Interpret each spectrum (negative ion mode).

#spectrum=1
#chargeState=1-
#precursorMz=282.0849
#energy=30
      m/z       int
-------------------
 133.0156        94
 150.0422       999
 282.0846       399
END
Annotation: Level 2: Guanosine | C10H13N5O5 | [M-H]- | Nc1nc(=O)c2ncn(C3OC(CO)C(O)C3O)c2[nH]1. (Purine nucleosides). RT = 1.4 min.
Peaks:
- 150.0422 C5H4N5O- from *n1cnc2c(=O)nc(N)[nH]c21
- 282.0846 C10H12N5O5- (precursor)

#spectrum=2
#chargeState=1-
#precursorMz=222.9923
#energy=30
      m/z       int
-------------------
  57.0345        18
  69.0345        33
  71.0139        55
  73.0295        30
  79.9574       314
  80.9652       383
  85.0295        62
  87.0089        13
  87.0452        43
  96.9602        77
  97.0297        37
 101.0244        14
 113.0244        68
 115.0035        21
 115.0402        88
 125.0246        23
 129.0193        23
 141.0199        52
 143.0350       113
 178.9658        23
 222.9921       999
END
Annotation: C6H7O7S-; most likely C6H8O7S as [M-H]-. No structure assigned. RT = 1.3 min.
Peaks:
- 57.0345 C3H5O-
- 69.0345 C4H5O-
- 71.0139 C3H3O2-
- 73.0295 C3H5O2-
- 80.9652 HO3S-
- 85.0295 C4H5O2-
- 87.0452 C4H7O2-
- 96.9602 HO4S-
- 97.0297 C5H5O2-
- 113.0244 C5H5O3-
- 115.0035 C4H3O4-
- 115.0402 C5H7O3-
- 125.0246 C6H5O3- loss of H2O4S
- 129.0193 C5H5O4- loss of CH2O3S
- 141.0199 C6H5O4- loss of H2O3S
- 143.0350 C6H7O4- loss of SO3
- 178.9658 C4H3O6S- loss of C2H4O
- 222.9921 C6H7O7S- (precursor)

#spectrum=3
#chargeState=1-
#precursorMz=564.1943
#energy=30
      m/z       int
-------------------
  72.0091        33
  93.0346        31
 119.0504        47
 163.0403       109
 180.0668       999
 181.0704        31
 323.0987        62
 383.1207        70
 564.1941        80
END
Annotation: Level 4: C23H34NO15-. RT = 1.4 min.
Peaks:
- 119.0504 C8H7O-
- 163.0403 C9H7O3-
- 180.0668 C9H10NO3-
- 323.0987 C12H19O10-
- 383.1207 C14H23O12-
- 564.1941 C23H34NO15- (precursor)

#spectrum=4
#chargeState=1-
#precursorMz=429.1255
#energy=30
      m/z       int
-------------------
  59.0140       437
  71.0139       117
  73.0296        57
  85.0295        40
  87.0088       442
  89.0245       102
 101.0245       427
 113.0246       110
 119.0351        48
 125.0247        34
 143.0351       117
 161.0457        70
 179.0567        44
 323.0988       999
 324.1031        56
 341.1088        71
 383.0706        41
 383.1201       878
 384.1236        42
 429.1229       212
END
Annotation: The ion is C15H25O14-. Likely class: Organooxygen compounds. RT = 1.3 min.
Peaks:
- 59.0140 C2H3O2-
- 71.0139 C3H3O2-
- 73.0296 C3H5O2-
- 87.0088 C3H3O3-
- 89.0245 C3H5O3-
- 101.0245 C4H5O3-
- 113.0246 C5H5O3-
- 119.0351 C4H7O4-
- 143.0351 C6H7O4-
- 161.0457 C6H9O5-
- 179.0567 C6H11O6-
- 323.0988 C12H19O10-
- 341.1088 C12H21O11- loss of C3H4O3
- 383.1201 C14H23O12- loss of CH2O2
- 429.1229 C15H25O14- (precursor)

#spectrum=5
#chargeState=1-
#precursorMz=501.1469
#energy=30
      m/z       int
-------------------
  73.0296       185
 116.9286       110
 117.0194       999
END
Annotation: Ion formula probably C18H29O16-. RT = 1.4 min.
Peaks:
- 73.0296 C3H5O2-
- 117.0194 C4H5O4-

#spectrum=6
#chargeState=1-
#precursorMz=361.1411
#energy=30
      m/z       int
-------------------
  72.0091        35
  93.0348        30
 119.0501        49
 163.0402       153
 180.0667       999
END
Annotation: The ion is C18H21N2O6-. Likely class: Carboxylic acids and derivatives. RT = 1.3 min.
Peaks:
- 119.0501 C8H7O-
- 163.0402 C9H7O3-
- 180.0667 C9H10NO3-

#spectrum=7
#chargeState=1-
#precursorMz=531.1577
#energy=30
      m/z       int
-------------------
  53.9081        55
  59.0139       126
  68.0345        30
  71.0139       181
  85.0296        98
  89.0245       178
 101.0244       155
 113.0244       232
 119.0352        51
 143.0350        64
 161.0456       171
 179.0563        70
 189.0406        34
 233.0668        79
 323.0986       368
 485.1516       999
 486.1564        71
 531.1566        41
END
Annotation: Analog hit: Melezitose | OCC1OC(OC2C(O)C(CO)OC2(CO)OC2OC(CO)C(O)C(O)C2O)C(O)C(O)C1O | [M+HCOO]- | delta -18.0106 | -H2O. 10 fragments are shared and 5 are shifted. That gives C19H31O17-. Treat the relationship as a lead only. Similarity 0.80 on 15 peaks. RT = 1.3 min.
Peaks:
- 59.0139 C2H3O2-
- 71.0139 C3H3O2-
- 85.0296 C4H5O2-
- 89.0245 C3H5O3-
- 101.0244 C4H5O3-
- 113.0244 C5H5O3-
- 119.0352 C4H7O4-
- 143.0350 C6H7O4-
- 161.0456 C6H9O5-
- 179.0563 C6H11O6-
- 323.0986 C12H19O10-
- 485.1516 C18H29O15- loss of CH2O2
- 531.1566 C19H31O17- (precursor)

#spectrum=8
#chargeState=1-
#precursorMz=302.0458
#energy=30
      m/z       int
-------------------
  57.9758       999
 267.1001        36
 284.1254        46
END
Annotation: Ion formula probably C10H12N3O6S-. RT = 1.3 min.
Peaks:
- 57.9758 CNS-

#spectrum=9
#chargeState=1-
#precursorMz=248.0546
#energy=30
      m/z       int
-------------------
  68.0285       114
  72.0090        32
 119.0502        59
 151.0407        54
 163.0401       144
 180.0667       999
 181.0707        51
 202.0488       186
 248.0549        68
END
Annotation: The ion is C10H11NNaO5-. Another ion of the same compound would help confirm this. RT = 1.4 min.
Peaks:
- 119.0502 C8H7O-
- 151.0407 C8H7O3- loss of C2H4NNaO2
- 163.0401 C9H7O3- loss of CH4NNaO2
- 180.0667 C9H10NO3- loss of CHNaO2
- 202.0488 C9H9NNaO3- loss of CH2O2
- 248.0549 C10H11NNaO5- (precursor)

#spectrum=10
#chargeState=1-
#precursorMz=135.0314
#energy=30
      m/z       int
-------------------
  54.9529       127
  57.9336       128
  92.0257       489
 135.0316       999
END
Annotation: The ion is C5H3N4O-. RT = 1.3 min.
Peaks:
- 92.0257 C4H2N3- loss of HNCO
- 135.0316 C5H3N4O- (precursor)

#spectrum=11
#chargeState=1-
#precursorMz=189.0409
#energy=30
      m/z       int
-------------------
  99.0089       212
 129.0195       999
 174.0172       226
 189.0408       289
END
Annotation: The ion is C7H9O6-. RT = 1.4 min.
Peaks:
- 99.0089 C4H3O3- loss of C3H6O3
- 129.0195 C5H5O4- loss of C2H4O2
- 174.0172 C6H6O6-•
- 189.0408 C7H9O6- (precursor)

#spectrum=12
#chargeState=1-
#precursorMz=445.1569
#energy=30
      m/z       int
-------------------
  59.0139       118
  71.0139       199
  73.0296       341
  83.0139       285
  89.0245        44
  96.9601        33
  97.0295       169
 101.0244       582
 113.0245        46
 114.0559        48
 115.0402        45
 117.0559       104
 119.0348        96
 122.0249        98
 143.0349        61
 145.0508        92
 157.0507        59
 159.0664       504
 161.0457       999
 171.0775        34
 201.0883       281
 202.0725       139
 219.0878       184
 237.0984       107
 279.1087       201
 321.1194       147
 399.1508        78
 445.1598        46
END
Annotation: The ion is C16H29O14-. RT = 1.3 min.
Peaks:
- 59.0139 C2H3O2-
- 71.0139 C3H3O2-
- 73.0296 C3H5O2-
- 83.0139 C4H3O2-
- 89.0245 C3H5O3-
- 97.0295 C5H5O2-
- 101.0244 C4H5O3-
- 113.0245 C5H5O3-
- 115.0402 C5H7O3-
- 117.0559 C5H9O3-
- 119.0348 C4H7O4-
- 143.0349 C6H7O4-
- 145.0508 C6H9O4-
- 157.0507 C7H9O4-
- 159.0664 C7H11O4-
- 161.0457 C6H9O5-
- 219.0878 C9H15O6-
- 237.0984 C9H17O7-
- 279.1087 C11H19O8-
- 321.1194 C13H21O9-
- 399.1508 C15H27O12- loss of CH2O2
- 445.1598 C16H29O14- (precursor)

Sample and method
Mass spectrometer: Thermo Scientific Q Exactive Plus
